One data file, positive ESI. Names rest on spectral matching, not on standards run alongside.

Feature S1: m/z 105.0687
50.014|100.0
51.022|65.5 C4H3+ (C4H6 lost)
53.040|7.3
53.937|6.1
62.012|15.7
74.014|9.4
Composition C8H9+; not identified further. RT 90 s.

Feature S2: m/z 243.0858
51.022|16.3 C4H3+ (C8H8N4O2 lost)
52.027|3.2
63.020|6.0
64.022|7.5
65.039|16.1 C5H5+ (C7H6N4O2 lost)
70.064|27.0
75.023|3.9
76.021|4.1
77.037|100.0 C6H5+ (C6H6N4O2 lost)
78.040|19.2
89.038|21.0 C7H5+ (C5H6N4O2 lost)
90.030|5.0
91.052|21.6
101.037|6.1 C8H5+ (C4H6N4O2 lost)
102.031|7.5
103.054|15.0 C8H7+ (C4H4N4O2 lost)
104.051|4.4
115.036|4.7
116.046|11.6 C3H6N3O2+ (C9H5N lost)
117.056|15.3
142.049|3.3
145.076|3.4 C9H9N2+ (C3H2N2O2 lost)
C12H10N4O2, [M+H]+: lumichrome or an isomer (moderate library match). Oc1nc(O)nc2nc3cc(C)c(C)cc3nc12. RT 83 s.

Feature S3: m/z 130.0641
50.014|63.6
51.022|100.0 C4H3+ (C5H5N lost)
52.025|20.8
61.008|5.8
62.928|14.8
63.018|4.8
74.016|17.9
117.899|8.7
Formula C9H7N, ion [M+H]+. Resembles Quinoline (c1ccc2ncccc2c1) but not peak for peak; possibly an isomer. RT 89 s.

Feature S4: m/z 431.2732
55.053|50.0 C4H7+
57.033|7.9 C3H5O+
62.927|7.0
69.069|68.8 C5H9+
71.048|5.5 C4H7O+
72.042|7.6
79.051|10.6
81.066|11.9
83.048|9.1 C5H7O+
84.043|67.3 C4H6NO+
86.096|100.0 C5H12N+
87.098|35.5
93.069|12.8 C7H9+
94.063|6.8 C6H8N+
95.088|6.8
97.064|13.1 C6H9O+
116.974|6.2
135.114|8.1 C5H15N2O2+
197.124|6.5
235.116|7.2 C10H19O6+ (C11H20N2O lost)
320.881|9.1
332.218|5.7
Ion C21H39N2O7+, likely [M+H]+ of C21H38N2O7; structure open. RT 109 s.
Candidates for C21H38N2O7 [M+H]+, with the chance of each: CCCCCCCC(O)CC(=O)NC(CC(C)C)C(=O)NC(CCC(=O)O)C(=O)O (in silico), p=0.09 | CCCCCCCC(O)CC(=O)CC(C)CC(N)C(=O)NC(CCC(=O)O)C(=O)O, p=0.04 | something else, p=0.87

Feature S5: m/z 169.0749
51.023|14.6 C4H3+ (C7H6N2 lost)
52.028|8.6
62.015|12.2
63.022|92.7 C5H3+ (C6H6N2 lost)
64.028|19.0
65.038|50.4 C5H5+ (C6H4N2 lost)
66.032|4.9
75.020|15.8
86.016|8.5
88.016|10.0
88.029|34.2
89.038|100.0 C7H5+ (C4H4N2 lost)
90.042|6.3
101.035|7.3
102.031|7.0
102.045|5.8
113.036|32.3
114.046|28.1
115.053|42.5 C9H7+ (C2H2N2 lost)
140.048|16.4 C10H6N+ (CH3N lost)
141.050|8.0
142.055|5.6
Composition C11H9N2+; not identified further. RT 66 s.

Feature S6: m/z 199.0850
51.021|72.2 C4H3+ (C8H8N2O lost)
60.985|8.3
63.021|20.0
65.038|9.7 C5H5+ (C7H6N2O lost)
74.013|6.5
75.023|45.4
77.038|100.0 C6H5+ (C6H6N2O lost)
89.037|12.3 C7H5+ (C5H6N2O lost)
90.046|7.2
99.021|17.7
101.038|10.3 C8H5+ (C4H6N2O lost)
102.039|13.2
103.050|10.0
113.037|7.1 C9H5+ (C3H6N2O lost)
125.036|7.1
126.045|54.2
127.050|35.6
128.045|7.0
128.061|14.0
151.042|14.6
152.045|25.0
153.053|22.6
Ion C12H11N2O+, likely [M+H]+ of C12H10N2O; structure open. RT 66 s.

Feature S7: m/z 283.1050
63.022|12.2 C5H3+
88.026|8.9
89.035|9.8 C2H5N2O2+ (C14H10O lost)
113.037|22.7 C9H5+ (C7H10N2O3 lost)
114.030|10.0
114.044|10.9
115.053|23.3 C9H7+ (C7H8N2O3 lost)
116.055|6.2
128.054|9.7
139.055|5.8
140.048|100.0 C10H6N+ (C6H9NO3 lost)
141.046|11.9
141.057|9.7
154.063|6.2
166.052|21.6
167.059|17.3 C11H7N2+ (C5H8O3 lost)
168.065|11.9 C8H10NO3+ (C8H5N lost)
169.074|27.7 C11H9N2+ (C5H6O3 lost)
181.072|12.5
192.062|7.3
193.072|9.1
206.080|23.2 C11H12NO3+ (C5H3N lost)
Ion C16H15N2O3+, likely [M+H]+ of C16H14N2O3; structure open. RT 65 s.
Candidates for C16H14N2O3 [M+H]+, with the chance of each: COC(=O)CCC(=O)c1nccc2c1[nH]c1ccccc12 (in silico), p=0.06 | O=C(O)CCCC(=O)c1nccc2c1[nH]c1ccccc12 (in silico), p=0.04 | something else, p=0.90

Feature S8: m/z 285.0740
50.014|54.1
52.030|18.1
55.017|20.6 C3H3O+
64.029|21.7
65.038|27.4 C5H5+
68.024|23.5
77.036|16.5
78.010|40.7
78.043|30.6
79.016|35.3 C5H3O+
89.037|45.3 C7H5+ (C9H8O5 lost)
91.053|100.0 C7H7+ (C9H6O5 lost)
105.033|23.3 C7H5O+ (C9H8O4 lost)
115.051|28.5
118.039|83.5
124.013|18.7
128.059|52.5
131.049|22.0 C9H7O+ (C7H6O4 lost)
139.055|15.3 C11H7+ (C5H6O5 lost)
140.059|16.6
142.039|24.8
168.054|31.3
Ion C16H13O5+, likely [M+H]+ of C16H12O5; structure open. RT 94 s.
Candidates for C16H12O5 [M+H]+, with the chance of each: Prunetin, COc1cc(O)c2c(=O)c(-c3ccc(O)cc3)coc2c1, p=0.10 | Glycitein, COc1cc2c(=O)c(-c3ccc(O)cc3)coc2cc1O, p=0.04 | something else, p=0.86

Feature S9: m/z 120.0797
50.014|67.0
51.022|100.0 C4H3+ (C4H7N lost)
52.024|10.1
56.976|7.3
57.990|7.0
62.014|9.0
63.022|25.5 C5H3+ (C3H7N lost)
64.030|6.6
74.014|4.3
77.034|9.2
89.037|7.8 C7H5+ (CH5N lost)
Composition C8H10N+; not identified further. RT 80 s.

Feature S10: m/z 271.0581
51.020|15.0
53.001|13.3 C3HO+
63.022|18.8 C5H3+
65.038|100.0 C5H5+
66.041|10.5
67.018|7.1 C4H3O+
68.996|34.3 C3HO2+
77.036|20.2
81.033|10.9 C5H5O+ (C10H6O4 lost)
88.019|13.0
89.038|10.5 C7H5+ (C8H6O5 lost)
90.040|9.0
91.053|42.1 C7H7+ (C8H4O5 lost)
101.037|7.3 C8H5+ (C7H6O5 lost)
103.048|7.9
115.056|25.0
116.056|14.4
125.032|8.3
128.061|16.3
139.051|17.6
144.055|6.4
168.058|10.3
Composition C15H11O5+; not identified further. RT 103 s.

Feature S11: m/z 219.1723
51.021|26.0 C4H3+ (C11H20O lost)
52.025|14.3
53.037|24.1
55.050|13.0
55.932|15.1
65.037|38.2 C5H5+ (C10H18O lost)
66.043|17.1
77.037|100.0 C6H5+ (C9H18O lost)
78.043|14.7
79.053|17.9 C6H7+ (C9H16O lost)
91.053|64.1 C7H7+ (C8H16O lost)
101.039|10.8 C8H5+ (C7H18O lost)
102.044|18.8
103.054|14.7 C8H7+ (C7H16O lost)
106.072|7.1
115.052|30.6 C9H7+ (C6H16O lost)
127.053|7.4
128.061|22.2
129.067|9.1
130.078|7.1
141.070|10.8
145.070|12.7
Composition C15H23O+; not identified further. RT 109 s.

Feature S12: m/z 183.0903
50.014|21.7
51.022|48.0 C4H3+ (C8H8N2 lost)
53.038|23.7 C4H5+ (C8H6N2 lost)
62.012|26.9
63.023|100.0 C5H3+ (C7H8N2 lost)
65.038|21.7 C5H5+ (C7H6N2 lost)
75.022|61.9
77.038|73.5 C6H5+ (C6H6N2 lost)
87.021|22.6
89.036|49.7
100.014|21.2
101.037|32.7 C8H5+ (C4H6N2 lost)
113.037|27.6 C9H5+ (C3H6N2 lost)
114.040|27.4
115.051|40.1
116.045|31.1
126.046|31.1
130.061|19.5
139.050|58.4
140.049|35.0 C10H6N+ (C2H5N lost)
154.062|22.5
166.063|25.9 C12H8N+ (NH3 lost)
Ion C12H11N2+, likely [M+H]+ of C12H10N2; structure open. RT 105 s.
Candidates for C12H10N2 [M+H]+, with the chance of each: 5,10-dihydrophenazine, c1ccc2c(c1)Nc1ccccc1N2, p=0.07 | 9H-carbazol-3-amine, Nc1ccc2[nH]c3ccccc3c2c1, p=0.05 | something else, p=0.88

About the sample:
Sample origin: Antarctic bacteria
MS platform: Agilent QTOF
Medium: IMA
Treatment: lipopolysaccharide (LPS)
Study: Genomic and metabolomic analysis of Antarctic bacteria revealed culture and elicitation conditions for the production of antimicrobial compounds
